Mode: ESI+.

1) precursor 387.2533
81.0703 (14, C6H9+), 93.0698 (12, C7H9+), 95.0861 (11, C7H11+), 105.0697 (13, C8H9+), 107.0857 (19, C8H11+), 109.1015 (10, C8H13+), 119.0852 (8, C9H11+), 121.1012 (19, C9H13+), 133.1010 (8, C10H13+), 135.1167 (12, C10H15+), 145.1011 (9, C11H13+), 147.1165 (14, C11H15+), 161.0955 (7, C11H13O+), 161.1323 (13, C12H17+), 185.1320 (7, C14H17+), 199.1481 (7, C15H19+), 208.9169 (6), 255.2106 (31, C19H27+), 305.2254 (10), 351.2312 (23), 369.2423 (23, C24H33O3+ (loss of H2O)), 387.2525 (100, C24H35O4+ precursor)
Annotation: Putatively Bufalin (C24H34O4, [M+H]+): CC12CCC(O)CC1CCC1C2CCC2(C)C(c3ccc(=O)oc3)CCC12O. Compound class: Lipids and lipid-like molecules > Steroids and steroid derivatives. tR 8.1 min.

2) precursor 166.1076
56.0502 (8, C3H6N+), 58.0659 (6, C3H8N+), 74.0607 (4, C3H8NO+ (loss of C3H8O3)), 84.9601 (9), 115.9644 (21), 116.9724 (8), 118.0865 (88, C5H12NO2+ (loss of CH4O2)), 119.9624 (5), 122.0814 (8, C4H12NO3+ (loss of C2H4O)), 128.9868 (9), 133.9746 (6), 142.9669 (31), 142.9788 (8), 143.0024 (13), 148.0392 (6), 156.9585 (3), 163.0828 (3), 166.1076 (100, C6H16NO4+ precursor)
Annotation: Composition C6H16NO4+; not identified further. (p = 0.93). tR 8.5 min.
Possible structures for C6H15NO4 [M+H]+ (probability): 2-hydroxy-N,N-bis(2-hydroxyethyl)ethanamine oxide, [O-][N+](CCO)(CCO)CCO: 48%; none of these: 52%

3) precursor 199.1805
55.0550 (3), 55.9351 (5), 67.0541 (2), 72.0450 (8, C3H6NO+), 74.0970 (100, C4H12N+), 78.0748 (2), 83.0861 (8, C6H11+), 100.0763 (26, C5H10NO+ (loss of C6H13N)), 128.9507 (7), 135.9458 (3), 146.9615 (8), 153.9552 (3), 157.1017 (3), 171.1158 (2), 199.1806 (24, C11H23N2O+ precursor)
Annotation: Ion C11H23N2O+, likely [M+H]+ of C11H22N2O; structure open. Likely class: Organic carbonic acids and derivatives. (p = 0.96). tR 9.6 min.
Possible structures for C11H22N2O [M+H]+ (probability): 3-cyclohexyl-1,1-diethylurea, CCN(CC)C(=O)NC1CCCCC1: 45%; none of these: 55%

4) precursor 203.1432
69.0705 (56, C5H9+), 81.0705 (13, C6H9+), 93.0702 (10, C7H9+), 95.0496 (35, C6H7O+), 95.0860 (15, C7H11+), 97.0653 (19, C6H9O+), 105.0702 (27, C8H9+ (loss of C6H10O)), 107.0860 (22, C8H11+ (loss of C6H8O)), 119.0858 (32, C9H11+ (loss of C5H8O)), 131.0857 (17, C10H11+ (loss of C4H8O)), 133.1014 (17, C10H13+ (loss of C4H6O)), 143.0856 (27, C11H11+ (loss of C3H8O)), 145.1013 (32, C11H13+ (loss of C3H6O)), 147.0805 (9, C10H11O+ (loss of C4H8)), 157.1013 (50, C12H13+ (loss of C2H6O)), 159.1169 (44, C12H15+ (loss of C2H4O)), 161.0962 (16, C11H13O+ (loss of C3H6)), 170.1093 (21, C13H14+•), 173.1325 (11, C13H17+ (loss of CH2O)), 175.1483 (13, C13H19+ (loss of CO)), 185.1325 (33, C14H17+ (loss of H2O)), 203.1432 (100, C14H19O+ precursor)
Annotation: Composition C14H19O+; not identified further. (p = 1.00). tR 9.6 min.

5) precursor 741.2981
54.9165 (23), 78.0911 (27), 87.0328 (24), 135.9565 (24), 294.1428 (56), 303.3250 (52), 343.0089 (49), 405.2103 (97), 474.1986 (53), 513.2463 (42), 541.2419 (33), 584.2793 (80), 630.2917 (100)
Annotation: No confident match or formula. tR 9.7 min.

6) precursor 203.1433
69.0705 (49, C5H9+), 81.0704 (11, C6H9+), 93.0705 (10, C7H9+), 95.0496 (29, C6H7O+), 95.0860 (14, C7H11+), 97.0653 (18, C6H9O+), 105.0702 (24, C8H9+ (loss of C6H10O)), 107.0860 (18, C8H11+ (loss of C6H8O)), 119.0858 (30, C9H11+ (loss of C5H8O)), 131.0857 (15, C10H11+ (loss of C4H8O)), 133.1014 (21, C10H13+ (loss of C4H6O)), 143.0856 (25, C11H11+ (loss of C3H8O)), 145.1012 (26, C11H13+ (loss of C3H6O)), 147.0802 (9, C10H11O+ (loss of C4H8)), 157.1014 (46, C12H13+ (loss of C2H6O)), 159.1168 (36, C12H15+ (loss of C2H4O)), 161.0961 (14, C11H13O+ (loss of C3H6)), 170.1092 (15, C13H14+•), 173.1326 (13, C13H17+ (loss of CH2O)), 175.1483 (13, C13H19+ (loss of CO)), 185.1325 (28, C14H17+ (loss of H2O)), 203.1431 (100, C14H19O+ precursor)
Annotation: Composition C14H19O+; not identified further. (p = 1.00). tR 9.7 min.

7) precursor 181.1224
59.0497 (2, C3H7O+), 69.0705 (1, C5H9+), 79.0548 (2, C6H7+), 81.0705 (3, C6H9+), 83.0861 (1, C6H11+ (loss of C5H6O2)), 93.0703 (6, C7H9+ (loss of C4H8O2)), 95.0860 (8, C7H11+ (loss of C4H6O2)), 107.0859 (14, C8H11+ (loss of C3H6O2)), 109.1013 (1, C8H13+ (loss of C3H4O2)), 116.9722 (3), 119.0856 (2, C9H11+ (loss of C2H6O2)), 121.0654 (2, C8H9O+ (loss of C3H8O)), 121.1014 (10, C9H13+ (loss of C2H4O2)), 123.0810 (3, C8H11O+ (loss of C3H6O)), 125.0598 (2, C7H9O2+ (loss of C4H8)), 135.1170 (29, C10H15+ (loss of CH2O2)), 139.0754 (6, C8H11O2+ (loss of C3H6)), 139.9881 (1), 145.1013 (7, C11H13+ (loss of 2 H2O)), 153.1277 (2, C10H17O+ (loss of CO)), 163.1119 (23, C11H15O+ (loss of H2O)), 181.1225 (100, C11H17O2+ precursor)
Annotation: Neutral formula C11H16O2 ([M+H]+); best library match Dihydroactinidiolide, SMILES CC1(C)CCCC2(C)OC(=O)C=C12. Isomers are not excluded. Class: Organoheterocyclic compounds / Benzofurans. tR 7.1 min.

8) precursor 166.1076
56.0502 (10, C3H6N+), 58.0659 (7, C3H8N+), 74.0607 (7, C3H8NO+ (loss of C3H8O3)), 84.9604 (6), 115.9642 (21), 116.9722 (11), 118.0866 (85, C5H12NO2+ (loss of CH4O2)), 122.0816 (4, C4H12NO3+ (loss of C2H4O)), 123.0683 (3), 128.9868 (10), 133.9751 (8), 142.9669 (29), 142.9785 (8), 143.0020 (15), 156.9581 (4), 166.1075 (100, C6H16NO4+ precursor)
Annotation: Composition C6H16NO4+; not identified further. (p = 0.93). tR 8.7 min.
Possible structures for C6H15NO4 [M+H]+ (probability): 2-hydroxy-N,N-bis(2-hydroxyethyl)ethanamine oxide, [O-][N+](CCO)(CCO)CCO: 48%; none of these: 52%

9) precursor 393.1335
173.0604 (2, C11H9O2+), 178.0625 (2), 187.0754 (3, C12H11O2+), 191.0705 (17, C11H11O3+), 220.2642 (3), 257.0815 (2, C15H13O4+), 293.0811 (3, C18H13O4+), 307.0609 (2, C18H11O5+ (loss of C5H10O)), 318.0892 (3), 321.1131 (3, C20H17O4+ (loss of C3H4O2)), 333.1122 (8, C21H17O4+ (loss of C2H4O2)), 335.0917 (10, C20H15O5+ (loss of C3H6O)), 347.0874 (5), 347.1323 (5), 349.1083 (4, C21H17O5+ (loss of C2H4O)), 350.1141 (4), 361.1056 (4), 362.1159 (5), 363.0870 (2, C21H15O6+ (loss of C2H6)), 365.1387 (100, C22H21O5+ (loss of CO)), 378.1100 (2), 393.1332 (14, C23H21O6+ precursor)
Annotation: [M+H-H2O]+ of Tephrosin (C23H22O7); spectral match. CC1(C)C=Cc2c(ccc3c2OC2COc4cc(OC)c(OC)cc4C2(O)C3=O)O1 Ambiguous: [IIN-based: Match] (C=C(C)C1Cc2c(ccc3c2OC2COc4cc(OC)c(OC)cc4C2(O)C3=O)O1) fits too. Belongs to Phenylpropanoids and polyketides / Isoflavonoids. tR 9.0 min.

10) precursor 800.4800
71.0861 (6, C5H11+), 80.9859 (2), 81.0707 (4, C6H9+), 83.0497 (18, C5H7O+), 88.0762 (11, C4H10NO+), 98.0968 (4, C6H12N+), 99.0810 (10, C6H11O+), 109.0652 (100, C7H9O+), 116.0716 (3, C5H10NO2+), 132.1021 (6, C6H14NO2+), 156.1027 (3, C8H14NO2+), 174.1125 (34, C8H16NO3+), 243.1594 (6, C13H23O4+), 442.0401 (2), 525.3012 (2)
Annotation: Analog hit: Turimycin H-5 | COC1C(O)CC(=O)OC(C)CC=CC=CC(O)C(C)CC(CC=O)C1OC1OC(C)C(OC2CC(C)(O)C(OC(=O)CC(C)C)C(C)O2)C(N(C)C)C1O | [M+H]+ | delta +14.0157 | +CH2. Ion C41H70NO14+, neutral C41H69NO14. Probably one more CH2 (methylated form or homolog); the site is not known. tR 7.2 min.

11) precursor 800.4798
71.0861 (5, C5H11+), 79.0548 (2, C6H7+), 81.0704 (4, C6H9+), 83.0497 (21, C5H7O+), 84.0813 (1, C5H10N+), 87.0443 (2, C4H7O2+), 88.0762 (7, C4H10NO+), 98.0969 (5, C6H12N+), 99.0809 (9, C6H11O+), 100.0761 (2, C5H10NO+), 101.0837 (1), 109.0651 (100, C7H9O+), 115.0997 (2), 116.0711 (3, C5H10NO2+), 127.0749 (2, C7H11O2+), 132.1021 (3, C6H14NO2+), 156.1019 (4, C8H14NO2+), 174.1127 (34, C8H16NO3+), 243.1592 (5, C13H23O4+), 303.3363 (1), 422.9788 (1), 749.3939 (2)
Annotation: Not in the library, but it fragments like Turimycin H-5 (COC1C(O)CC(=O)OC(C)CC=CC=CC(O)C(C)CC(CC=O)C1OC1OC(C)C(OC2CC(C)(O)C(OC(=O)CC(C)C)C(C)O2)C(N(C)C)C1O) offset by +14.0157 = +CH2. That gives C41H69NO14 ([M+H]+). Suggests one more CH2 (methylated form or homolog). tR 7.1 min.

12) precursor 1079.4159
77.0510 (5), 165.0532 (7, C7H10NaO3+), 325.1265 (11, C14H22NaO7+), 395.0180 (6), 505.2384 (14, C34H33O4+), 599.3175 (11), 617.3278 (7, C38H52Cl2NaO+), 750.8132 (6), 847.4438 (100)
Annotation: Level 3: C52H74Cl2O18 | [M+Na]+ | Fidaxomicin or isomer | CCc1c(Cl)c(O)c(Cl)c(O)c1C(=O)OC1C(C)OC(OCC2=CC=CCC(O)C(C)=CC(CC)C(OC3OC(C)(C)C(OC(=O)C(C)C)C(O)C3O)C(C)=CC(C)=CCC(C(C)O)OC2=O)C(OC)C1O. Class: Phenylpropanoids and polyketides / Macrolides and analogues. tR 9.7 min.

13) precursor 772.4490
63.9402 (3), 71.0496 (7, C4H7O+), 81.0705 (3, C6H9+), 83.0496 (22, C5H7O+), 88.0761 (6, C4H10NO+), 93.9630 (3), 96.0899 (3), 97.9296 (3), 100.0756 (3, C5H10NO+), 109.0651 (100, C7H9O+), 116.0710 (5, C5H10NO2+), 127.0760 (3, C7H11O2+), 174.1126 (35, C8H16NO3+), 215.1277 (9, C11H19O4+), 314.8479 (3), 456.6619 (3), 532.7086 (3)
Annotation: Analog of Turimycin H-5 (COC1C(O)CC(=O)OC(C)CC=CC=CC(O)C(C)CC(CC=O)C1OC1OC(C)C(OC2CC(C)(O)C(OC(=O)CC(C)C)C(C)O2)C(N(C)C)C1O); mass difference -14.0157, -CH2. Formula C39H65NO14, [M+H]+. Probably one CH2 fewer (demethylated form or lower homolog); the site is not known. Treat the relationship as a lead only. tR 6.4 min.

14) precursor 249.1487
69.0706 (11, C5H9+), 71.0134 (6, C3H3O2+), 95.0858 (6, C7H11+), 113.0237 (15, C5H5O3+), 116.8567 (6), 121.1017 (18, C9H13+), 123.1172 (11, C9H15+), 137.0595 (7, C8H9O2+), 145.1019 (7, C11H13+), 147.1174 (19, C11H15+), 153.0554 (6, C8H9O3+ (loss of C7H12)), 161.1329 (8, C12H17+ (loss of C3H4O3)), 163.1482 (5, C12H19+ (loss of C3H2O3)), 179.0706 (24, C10H11O3+ (loss of C5H10)), 185.1327 (8, C14H17+ (loss of CH2O2 + H2O)), 189.1276 (11, C13H17O+ (loss of C2H4O2)), 203.1428 (5, C14H19O+ (loss of CH2O2)), 207.1382 (48, C13H19O2+ (loss of C2H2O)), 208.0732 (5), 217.8011 (22), 231.1383 (11, C15H19O2+ (loss of H2O)), 249.1487 (100, C15H21O3+ precursor)
Annotation: Composition C15H21O3+; not identified further. (p = 1.00). tR 8.2 min.

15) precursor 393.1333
95.0497 (2), 167.0705 (2, C9H11O3+), 187.0754 (2, C12H11O2+), 191.0704 (17, C11H11O3+), 199.0755 (2, C13H11O2+), 239.0707 (2, C15H11O3+), 257.0809 (3, C15H13O4+), 321.1119 (2, C20H17O4+ (loss of C3H4O2)), 333.1122 (6, C21H17O4+ (loss of C2H4O2)), 335.0916 (7, C20H15O5+ (loss of C3H6O)), 346.0826 (1), 347.0905 (5), 347.1290 (3, C22H19O4+ (loss of CH2O2)), 349.1062 (3), 350.1157 (3), 361.1075 (4, C22H17O5+ (loss of CH4O)), 362.1154 (4), 363.0815 (2), 365.1384 (100, C22H21O5+ (loss of CO)), 365.1776 (2), 378.1095 (2), 393.1333 (24, C23H21O6+ precursor)
Annotation: C23H22O7, seen as [M+H-H2O]+. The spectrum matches Tephrosin, COc1cc2c(cc1OC)C1(O)C(=O)c3ccc4c(c3OC1CO2)C=CC(C)(C)O4 (MSI level 2). The isomer Sarcolobine (COc1cc2c(cc1OC)C1(O)C(=O)c3ccc4c(c3OC1CO2)C1C(O4)C1(C)C) fits about as well. Class: Phenylpropanoids and polyketides > Isoflavonoids. tR 9.3 min.

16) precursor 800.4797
58.0659 (2, C3H8N+), 71.0862 (5, C5H11+), 79.0548 (2, C6H7+), 81.0341 (1, C5H5O+), 81.0705 (10, C6H9+), 83.0497 (24, C5H7O+), 84.0813 (1, C5H10N+), 87.0447 (2, C4H7O2+), 88.0763 (7, C4H10NO+), 98.0970 (4, C6H12N+), 99.0809 (9, C6H11O+), 100.0762 (2, C5H10NO+), 109.0652 (100, C7H9O+), 114.0918 (2, C6H12NO+), 115.0995 (1), 116.0709 (4, C5H10NO2+), 127.0754 (1, C7H11O2+), 132.1020 (3, C6H14NO2+), 156.1021 (5, C8H14NO2+), 174.1126 (40, C8H16NO3+), 199.1329 (2, C11H19O3+), 243.1592 (7, C13H23O4+)
Annotation: Level 3: related to the [M+H]+ ion of Turimycin H-5, COC1C(O)CC(=O)OC(C)CC=CC=CC(O)C(C)CC(CC=O)C1OC1OC(C)C(OC2CC(C)(O)C(OC(=O)CC(C)C)C(C)O2)C(N(C)C)C1O, with +CH2 (+14.0157 Da). Likely C41H69NO14, observed as [M+H]+. Suggests one more CH2 (methylated form or homolog). tR 6.8 min.

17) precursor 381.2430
69.0706 (100, C5H9+), 79.0550 (18, C6H7+), 81.0707 (14, C6H9+), 83.0496 (59, C5H7O+), 93.0705 (16, C7H9+), 95.0864 (13, C7H11+), 97.0653 (14, C6H9O+), 107.0861 (23, C8H11+), 109.0651 (30, C7H9O+), 111.0811 (27, C7H11O+), 121.1019 (15, C9H13+), 131.0855 (15, C10H11+), 145.1018 (20, C11H13+), 147.1169 (16, C11H15+), 151.1123 (18, C10H15O+), 159.1171 (16, C12H15+), 171.1173 (17, C13H15+), 183.1173 (22, C14H15+), 185.1329 (16, C14H17+), 197.1327 (16, C15H17+), 199.1483 (31, C15H19+), 381.2427 (48, C25H33O3+ precursor)
Annotation: Composition C25H33O3+; not identified further. (p = 1.00). tR 9.7 min.

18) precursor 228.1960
55.0549 (23, C4H7+), 67.0549 (39, C5H7+), 69.0705 (21, C5H9+), 81.0704 (43, C6H9+), 83.0861 (36, C6H11+), 85.0652 (7, C5H9O+), 93.0703 (10, C7H9+), 95.0860 (100, C7H11+), 97.0649 (7, C6H9O+), 97.1016 (21, C7H13+), 109.1015 (58, C8H13+), 111.0807 (8, C7H11O+), 119.0858 (12, C9H11+), 123.1171 (8, C9H15+), 133.1016 (15, C10H13+ (loss of C3H13NO2)), 137.0964 (7), 147.1167 (6, C11H15+ (loss of C2H11NO2)), 151.1488 (7, C11H19+ (loss of C2H7NO2)), 163.9406 (7), 175.1485 (30, C13H19+ (loss of 2 H2O + NH3)), 181.9507 (8), 193.1588 (11, C13H21O+ (loss of H2O + NH3))
Annotation: Composition C13H26NO2+; not identified further. (p = 0.99). tR 7.4 min.

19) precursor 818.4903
58.0658 (2), 71.0862 (6, C5H11+), 79.0547 (3), 81.0705 (7, C6H9+), 83.0497 (26, C5H7O+), 84.0811 (2), 88.0763 (11, C4H10NO+), 98.0967 (5, C6H12N+), 99.0808 (9, C6H11O+), 109.0652 (100, C7H9O+), 116.0710 (5, C5H10NO2+), 120.9513 (2), 132.1023 (5, C6H14NO2+), 156.1016 (5, C8H14NO2+), 174.1126 (50, C8H16NO3+), 178.9831 (2), 243.1585 (8, C13H23O4+), 303.3206 (6), 577.2673 (2)
Annotation: Composition C41H72NO15+; not identified further. Likely class: Carboxylic acids and derivatives. (p = 0.98). tR 6.8 min.

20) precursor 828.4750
58.0657 (2), 71.0497 (2), 77.0107 (1), 79.0545 (1, C6H7+), 81.0339 (2), 81.0703 (5, C6H9+), 83.0496 (24, C5H7O+), 84.0813 (2, C5H10N+), 85.0653 (10, C5H9O+ (piece *C(=O)CC(C)C)), 87.0447 (2, C4H7O2+), 88.0763 (9, C4H10NO+), 98.0970 (5, C6H12N+), 100.0760 (2, C5H10NO+), 109.0651 (100, C7H9O+), 114.0912 (1, C6H12NO+), 116.0706 (4, C5H10NO2+), 127.0754 (2, C7H11O2+), 132.1017 (2, C6H14NO2+), 156.1018 (6, C8H14NO2+), 168.9594 (1), 174.1125 (41, C8H16NO3+), 229.1427 (6)
Annotation: [M+H]+, C42H69NO15, C1(OC2OC(C)C(OC3CC(C)(O)C(OC(=O)CC(C)C)C(C)O3)C(N(C)C)C2O)C(CC=O)CC(C)C(O)C=CC=CCC(C)OC(=O)CC(OC(C)=O)C1OC, josamycin [level 2]. Belongs to Organooxygen compounds. tR 6.5 min.

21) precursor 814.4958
81.0703 (3, C6H9+), 83.0497 (23, C5H7O+), 88.0760 (9, C4H10NO+), 95.0860 (18), 98.0968 (4, C6H12N+), 109.0651 (100, C7H9O+), 113.0964 (5, C7H13O+), 116.0708 (3, C5H10NO2+), 132.1015 (4, C6H14NO2+), 133.8904 (2), 148.9174 (2), 156.1015 (6, C8H14NO2+), 174.1126 (40, C8H16NO3+), 221.0879 (6), 221.1093 (2), 257.1745 (7, C14H25O4+), 303.3326 (3), 685.1514 (3)
Annotation: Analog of Turimycin H-5 (COC1C(O)CC(=O)OC(C)CC=CC=CC(O)C(C)CC(CC=O)C1OC1OC(C)C(OC2CC(C)(O)C(OC(=O)CC(C)C)C(C)O2)C(N(C)C)C1O); mass difference +28.0313, +C2H4. That gives C42H71NO14 ([M+H]+). The formula is firmer than the structure. tR 7.2 min.

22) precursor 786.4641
57.0706 (7, C4H9+ (piece *CC(C)C)), 58.0658 (2, C3H8N+), 79.0548 (1, C6H7+), 81.0342 (1, C5H5O+), 81.0704 (3, C6H9+), 83.0497 (23, C5H7O+), 85.0653 (10, C5H9O+ (piece *C(=O)CC(C)C)), 87.0446 (1, C4H7O2+), 88.0762 (7, C4H10NO+), 98.0966 (3, C6H12N+), 100.0760 (1, C5H10NO+), 109.0651 (100, C7H9O+), 114.0918 (2, C6H12NO+), 116.0709 (4, C5H10NO2+), 127.0757 (1, C7H11O2+), 132.1021 (3, C6H14NO2+), 156.1021 (4, C8H14NO2+), 174.1126 (38, C8H16NO3+), 185.1175 (2, C10H17O3+), 229.1432 (7, C12H21O4+ (piece *C1CC(C)(O)C(OC(=O)CC(C)C)C(C)O1)), 303.3265 (2), 558.3301 (2)
Annotation: Neutral formula C40H67NO14 ([M+H]+); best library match Turimycin H-5, SMILES C1(OC)C(O)CC(=O)OC(C)CC=CC=CC(O)C(C)CC(CC=O)C1OC1OC(C)C(OC2CC(C)(O)C(OC(=O)CC(C)C)C(C)O2)C(N(C)C)C1O. Class: Organooxygen compounds. tR 6.5 min.

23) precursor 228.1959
55.0550 (20, C4H7+), 57.0705 (6, C4H9+), 60.0451 (7, C2H6NO+), 67.0549 (29, C5H7+), 69.0706 (21, C5H9+), 81.0704 (47, C6H9+), 83.0860 (40, C6H11+), 93.0702 (9, C7H9+), 95.0860 (100, C7H11+), 97.1014 (20, C7H13+), 109.1016 (52, C8H13+), 119.0857 (8, C9H11+), 123.1170 (9, C9H15+), 133.1014 (13, C10H13+ (loss of C3H13NO2)), 137.0963 (6), 147.1172 (8, C11H15+ (loss of C2H11NO2)), 149.1323 (6, C11H17+ (loss of C2H9NO2)), 163.9399 (7), 175.1482 (32, C13H19+ (loss of 2 H2O + NH3)), 181.9506 (5), 193.1585 (10, C13H21O+ (loss of H2O + NH3)), 211.1698 (6, C13H23O2+ (loss of NH3))
Annotation: Composition C13H26NO2+; not identified further. Likely class: Fatty Acyls. (p = 1.00). tR 7.7 min.

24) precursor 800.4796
58.0658 (1, C3H8N+), 71.0861 (6, C5H11+), 79.0549 (2, C6H7+), 81.0340 (1, C5H5O+), 81.0705 (4, C6H9+), 83.0497 (23, C5H7O+), 87.0446 (2, C4H7O2+), 88.0762 (7, C4H10NO+), 98.0969 (3, C6H12N+), 99.0809 (10, C6H11O+), 100.0761 (2, C5H10NO+), 101.0839 (2), 109.0651 (100, C7H9O+), 114.0916 (1, C6H12NO+), 116.0709 (4, C5H10NO2+), 127.0755 (1, C7H11O2+), 132.1022 (3, C6H14NO2+), 156.1023 (4, C8H14NO2+), 174.1126 (37, C8H16NO3+), 199.1336 (2, C11H19O3+), 243.1595 (7, C13H23O4+), 558.3286 (2, C28H48NO10+)
Annotation: Level 3: related to the [M+H]+ ion of Turimycin H-5, COC1C(O)CC(=O)OC(C)CC=CC=CC(O)C(C)CC(CC=O)C1OC1OC(C)C(OC2CC(C)(O)C(OC(=O)CC(C)C)C(C)O2)C(N(C)C)C1O, with +CH2 (+14.0157 Da). That gives C41H69NO14 ([M+H]+). Most simply one more CH2 (methylated form or homolog), position undetermined. tR 7.0 min.

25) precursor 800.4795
66.0658 (2), 71.0863 (2, C5H11+), 79.0548 (2, C6H7+), 81.0705 (10, C6H9+), 83.0497 (23, C5H7O+), 88.0762 (6, C4H10NO+), 98.0966 (4, C6H12N+), 99.0810 (7, C6H11O+), 100.0758 (3, C5H10NO+), 109.0652 (100, C7H9O+), 114.0908 (2, C6H12NO+), 116.0710 (4, C5H10NO2+), 132.1028 (4, C6H14NO2+), 137.8326 (3), 156.1022 (6, C8H14NO2+), 174.1125 (40, C8H16NO3+), 243.1592 (8, C13H23O4+), 262.2250 (2)
Annotation: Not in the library, but it fragments like Turimycin H-5 (COC1C(O)CC(=O)OC(C)CC=CC=CC(O)C(C)CC(CC=O)C1OC1OC(C)C(OC2CC(C)(O)C(OC(=O)CC(C)C)C(C)O2)C(N(C)C)C1O) offset by +14.0157 = +CH2. Likely C41H69NO14, observed as [M+H]+. Suggests one more CH2 (methylated form or homolog). tR 6.7 min.

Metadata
Instrument: Q Exactive HF
Preparation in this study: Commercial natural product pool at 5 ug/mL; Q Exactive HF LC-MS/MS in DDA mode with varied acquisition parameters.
Run details: dose: 5 ug/mL; method: DDA, monoisotopic selection on; material: commercial natural products pool
Project: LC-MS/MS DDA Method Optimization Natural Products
